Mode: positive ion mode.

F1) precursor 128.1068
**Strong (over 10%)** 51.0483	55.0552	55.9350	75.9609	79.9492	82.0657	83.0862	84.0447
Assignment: The ion is C7H14NO+. (p = 1.00). Elutes at 24.9 min. Collision energy 30.
Candidates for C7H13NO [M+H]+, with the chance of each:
- 29% N-Cyclohexylformamide, O=CNC1CCCCC1
- 3% Cyclohexanecarboxamide, NC(=O)C1CCCCC1
- 68% not listed
Fragment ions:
- 55.0552: C4H7+ (C3H7NO lost)
- 82.0657: C5H8N+ (C2H6O lost)
- 83.0862: C6H11+ (CH3NO lost)
- 84.0447: C4H6NO+ (C3H8 lost)

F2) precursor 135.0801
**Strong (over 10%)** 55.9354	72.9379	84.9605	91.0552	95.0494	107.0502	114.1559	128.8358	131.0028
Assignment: The ion is C9H11O+. (p = 1.00). Elutes at 24.8 min. Collision energy 30.
Fragment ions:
- 91.0552: C7H7+ (C2H4O lost)
- 95.0494: C6H7O+ (C3H4 lost)
- 107.0502: C7H7O+ (C2H4 lost)

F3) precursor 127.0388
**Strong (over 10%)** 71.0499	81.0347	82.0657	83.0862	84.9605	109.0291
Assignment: The ion is C6H7O3+. (p = 0.96). Elutes at 24.5 min. Collision energy 30.
Fragment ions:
- 71.0499: C4H7O+ (C2O2 lost)
- 81.0347: C5H5O+ (CH2O2 lost)
- 109.0291: C6H5O2+ (H2O lost)

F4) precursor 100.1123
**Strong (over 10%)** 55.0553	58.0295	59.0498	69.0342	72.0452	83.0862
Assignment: The ion is C6H14N+. (p = 0.97). Elutes at 25.1 min. Collision energy 30.
Fragment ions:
- 55.0553: C4H7+ (C2H7N lost)
- 83.0862: C6H11+ (NH3 lost)

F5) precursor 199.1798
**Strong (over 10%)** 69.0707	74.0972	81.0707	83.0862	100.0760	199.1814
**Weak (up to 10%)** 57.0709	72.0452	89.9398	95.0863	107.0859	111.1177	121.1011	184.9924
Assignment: Likely formula C11H22N2O ([M+H]+, ion C11H23N2O+). (p = 0.95). Elutes at 25.0 min. Collision energy 30.
Candidates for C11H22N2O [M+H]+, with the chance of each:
- 26% 3-cyclohexyl-1,1-diethylurea, CCN(CC)C(=O)NC1CCCCC1
- 74% not listed
Fragment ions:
- 57.0709: C4H9+
- 69.0707: C5H9+
- 72.0452: C3H6NO+
- 74.0972: C4H12N+
- 81.0707: C6H9+
- 83.0862: C6H11+
- 95.0863: C7H11+
- 100.0760: C5H10NO+ (C6H13N lost)
- 107.0859: C8H11+ (C3H12N2O lost)
- 111.1177: C8H15+ (C3H8N2O lost)
- 121.1011: C9H13+ (C2H10N2O lost)
- 199.1814: precursor

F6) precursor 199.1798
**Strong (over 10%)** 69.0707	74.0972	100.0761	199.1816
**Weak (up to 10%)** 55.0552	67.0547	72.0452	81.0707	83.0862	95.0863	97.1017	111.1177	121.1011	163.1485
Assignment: Likely formula C11H22N2O ([M+H]+, ion C11H23N2O+). (p = 0.97). Elutes at 24.8 min. Collision energy 30.
Candidates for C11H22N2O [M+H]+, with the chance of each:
- 27% 3-cyclohexyl-1,1-diethylurea, CCN(CC)C(=O)NC1CCCCC1
- 73% not listed
Fragment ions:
- 55.0552: C4H7+
- 67.0547: C5H7+
- 69.0707: C5H9+
- 72.0452: C3H6NO+
- 74.0972: C4H12N+
- 81.0707: C6H9+
- 83.0862: C6H11+
- 95.0863: C7H11+
- 97.1017: C7H13+
- 100.0761: C5H10NO+ (C6H13N lost)
- 111.1177: C8H15+ (C3H8N2O lost)
- 121.1011: C9H13+ (C2H10N2O lost)
- 199.1816: precursor

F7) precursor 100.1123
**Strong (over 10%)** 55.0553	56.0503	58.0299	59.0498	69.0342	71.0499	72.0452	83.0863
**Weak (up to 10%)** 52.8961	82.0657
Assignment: Likely formula C6H13N ([M+H]+, ion C6H14N+). (p = 0.95). Elutes at 24.8 min. Collision energy 30.
Candidates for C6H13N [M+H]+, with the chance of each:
- 43% Cyclohexylamine, NC1CCCCC1
- 57% not listed
Fragment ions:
- 55.0553: C4H7+ (C2H7N lost)
- 56.0503: C3H6N+ (C3H8 lost)
- 83.0863: C6H11+ (NH3 lost)

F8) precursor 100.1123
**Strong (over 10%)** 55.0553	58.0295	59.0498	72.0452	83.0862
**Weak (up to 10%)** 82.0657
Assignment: The ion is C6H14N+. (p = 0.97). Elutes at 24.6 min. Collision energy 30.
Fragment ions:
- 55.0553: C4H7+ (C2H7N lost)
- 83.0862: C6H11+ (NH3 lost)

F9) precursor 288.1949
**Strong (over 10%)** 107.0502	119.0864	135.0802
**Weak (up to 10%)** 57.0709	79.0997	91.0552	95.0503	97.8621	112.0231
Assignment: Likely formula C18H22O2 ([M+NH4]+, ion C18H26NO2+). (p = 0.97). Elutes at 25.0 min. Collision energy 30.
Candidates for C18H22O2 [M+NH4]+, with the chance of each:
- 10% Dicumyl peroxide, CC(C)(OOC(C)(C)c1ccccc1)c1ccccc1
- 90% not listed
Fragment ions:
- 57.0709: C4H9+
- 91.0552: C7H7+
- 95.0503: C6H7O+
- 107.0502: C7H7O+
- 119.0864: C9H11+
- 135.0802: C9H11O+

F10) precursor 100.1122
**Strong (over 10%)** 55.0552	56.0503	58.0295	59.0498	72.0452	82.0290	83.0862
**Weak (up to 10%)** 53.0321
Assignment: Likely formula C6H13N ([M+H]+, ion C6H14N+). (p = 0.95). Elutes at 25.0 min. Collision energy 30.
Candidates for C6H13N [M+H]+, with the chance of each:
- 43% Cyclohexylamine, NC1CCCCC1
- 57% not listed
Fragment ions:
- 55.0552: C4H7+ (C2H7N lost)
- 56.0503: C3H6N+ (C3H8 lost)
- 83.0862: C6H11+ (NH3 lost)

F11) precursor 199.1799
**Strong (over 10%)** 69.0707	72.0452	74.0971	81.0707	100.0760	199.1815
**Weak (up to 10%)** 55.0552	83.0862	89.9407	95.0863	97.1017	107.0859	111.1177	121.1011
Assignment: Likely formula C11H22N2O ([M+H]+, ion C11H23N2O+). (p = 0.94). Elutes at 24.6 min. Collision energy 30.
Candidates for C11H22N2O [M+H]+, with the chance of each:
- 27% 3-cyclohexyl-1,1-diethylurea, CCN(CC)C(=O)NC1CCCCC1
- 73% not listed
Fragment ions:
- 55.0552: C4H7+
- 69.0707: C5H9+
- 72.0452: C3H6NO+
- 74.0971: C4H12N+
- 81.0707: C6H9+
- 83.0862: C6H11+
- 95.0863: C7H11+
- 97.1017: C7H13+
- 100.0760: C5H10NO+ (C6H13N lost)
- 107.0859: C8H11+ (C3H12N2O lost)
- 111.1177: C8H15+ (C3H8N2O lost)
- 121.1011: C9H13+ (C2H10N2O lost)
- 199.1815: precursor

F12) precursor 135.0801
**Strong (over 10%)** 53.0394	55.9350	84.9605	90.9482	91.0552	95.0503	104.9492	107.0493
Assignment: The ion is C9H11O+. (p = 1.00). Elutes at 25.0 min. Collision energy 30.
Fragment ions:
- 53.0394: C4H5+ (C5H6O lost)
- 91.0552: C7H7+ (C2H4O lost)
- 95.0503: C6H7O+ (C3H4 lost)
- 107.0493: C7H7O+ (C2H4 lost)

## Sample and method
Source: Homo sapiens
Acquired on: Agilent 6545 QTOF
Genotype: control (empty vector)
Extract: 80% methanol
Material: breast cancer cells
Strain: MDA-MB-231
Sample: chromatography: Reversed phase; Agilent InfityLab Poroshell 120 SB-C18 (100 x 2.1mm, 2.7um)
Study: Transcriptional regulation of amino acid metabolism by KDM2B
